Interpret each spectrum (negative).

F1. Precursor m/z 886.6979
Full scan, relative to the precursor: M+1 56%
826.6763 100 C48H92NO9- (C2H4O2 lost)
646.6132 92 C42H80NO3-
664.6265 47 C42H82NO4-
119.0350 42 C4H7O4-
101.0242 42 C4H5O3-
113.0249 25 C5H5O3-
422.3979 15
179.0563 14 C6H11O6-
827.6772 12
397.3707 11 C28H47N-•
266.2498 9 C17H32NO-
105.9018 7
283.1131 6 C21H15O-
Call: C50H96NO11-; most likely C48H93NO9 as [M+CH3COO]-. No structure assigned. Likely class: Sphingolipids. RT 1062 s. CE 30.

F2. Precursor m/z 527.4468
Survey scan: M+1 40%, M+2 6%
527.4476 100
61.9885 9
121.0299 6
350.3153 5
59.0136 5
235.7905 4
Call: No confident match or formula. RT 1060 s. CE 30.

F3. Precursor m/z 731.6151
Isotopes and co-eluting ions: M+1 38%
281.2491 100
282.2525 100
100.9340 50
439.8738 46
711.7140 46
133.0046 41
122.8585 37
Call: Unassigned. RT 1060 s. CE 30.

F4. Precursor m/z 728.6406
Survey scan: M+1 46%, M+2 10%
668.6199 100 C41H82NO5- (C2H4O2 lost)
669.6251 17
281.2477 14 C18H33O2-
383.3526 13 C24H47O3-
426.3973 9
438.3953 6 C27H52NO3-
255.2330 6 C16H31O2-
283.2648 4 C18H35O2-
382.3689 4 C24H48NO2-
256.2363 4
284.2687 4
337.3484 3
384.3567 3
121.0299 2
279.2352 2
Call: C43H86NO7-; most likely C41H83NO5 as [M+CH3COO]-. No structure assigned. Likely class: Sphingolipids. RT 1060 s. CE 30.

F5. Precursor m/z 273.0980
213.0777 100 C10H13O5- (C2H4O2 lost)
59.0140 81 C2H3O2-
273.0985 64 precursor
87.0090 53 C3H3O3-
169.0874 25 C9H13O3-
153.0645 22
Call: Composition C12H17O7-; not identified further. RT 1062 s. CE 30.

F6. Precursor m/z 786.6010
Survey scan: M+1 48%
281.2486 100 C18H33O2-
325.3112 32 C21H41O2-
786.6035 11 precursor
282.2527 5
295.2649 5 C19H35O2-
522.3566 4 C26H53NO7P-
140.0123 4
361.1329 4
196.0381 3
Call: Level 3: PE 18:1_21:0 | C44H86NO8P | [M-H]-. Chain lengths come from the fragments; sn-positions and double-bond positions are open. RT 1060 s. CE 30.

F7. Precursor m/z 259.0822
87.0085 100 C3H3O3-
59.0141 55 C2H3O2-
73.0297 34 C3H5O2-
143.0713 26 C7H11O3-
259.0861 24
159.1634 17
151.0924 15
Call: Composition C11H15O7-; not identified further. RT 1062 s. CE 30.

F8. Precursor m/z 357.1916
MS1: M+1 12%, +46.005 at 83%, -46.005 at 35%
59.0138 100 C2H3O2-
143.0711 55 C7H11O3-
87.0090 41 C3H3O3-
357.1916 40 precursor
235.1175 38
107.8964 34
115.9950 33
Call: Composition C18H29O7-; not identified further. RT 1062 s. CE 30.

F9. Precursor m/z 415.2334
59.0138 100 C2H3O2-
385.3897 17
355.2216 16
51.0678 15
106.1146 12
Call: Composition C21H35O8-; not identified further. RT 1061 s. CE 30.

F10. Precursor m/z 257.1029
257.1051 100 precursor
57.0347 67 C3H5O-
155.0723 60 C8H11O3-
87.0084 59 C3H3O3-
137.0607 54 C8H9O2-
209.1891 52
Call: Composition C12H17O6-; not identified further. RT 1062 s. CE 30.
Candidates for C12H18O6 [M-H]-, with the chance of each: 8% (5-acetyloxy-2,5-dimethyl-3,4-dioxohexan-2-yl) acetate, CC(=O)OC(C)(C)C(=O)C(=O)C(C)(C)OC(C)=O | 4% CC1C(=O)OC2(C)C(CC(=O)O)OC(C)(C)OC12 (in silico) | 88% not listed

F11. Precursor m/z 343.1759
59.0140 100 C2H3O2-
87.0091 31 C3H3O3-
164.0776 30
Call: Composition C17H27O7-; not identified further. RT 1062 s. CE 30.

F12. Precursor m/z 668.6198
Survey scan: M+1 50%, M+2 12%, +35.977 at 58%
668.6199 100 precursor
383.3535 28 C24H47O3-
426.3959 17 C26H52NO3-
438.3961 15 C27H52NO3-
337.3472 10 C23H45O-
241.2179 7 C15H29O2-
382.3679 6
253.2161 6
270.2449 5
650.6116 4
408.3860 3
384.3573 3
632.6003 3 C41H78NO3- (2 H2O lost)
424.3835 2
88.0407 1 C3H6NO2-
302.2692 1 C17H36NO3-
436.4559 1
100.9338 1
Call: [M-H]- of Cer 41:0;O4, C41H83NO5. RT 1061 s. CE 30.

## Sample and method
Organism or sample type: Caenorhabditis elegans
MS platform: Thermo Orbitrap ID-X Tribrid
Preparation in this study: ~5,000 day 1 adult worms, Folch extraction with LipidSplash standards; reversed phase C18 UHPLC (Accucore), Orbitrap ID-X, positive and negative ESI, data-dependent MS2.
Genotype: osm-8(dr170) mutant
Material: whole worms (day 1 adults)
Time: day 1 adult
Medium: NGM plates with OP50, 51 mM NaCl
Method: negative mode lipidomics, C18
Project: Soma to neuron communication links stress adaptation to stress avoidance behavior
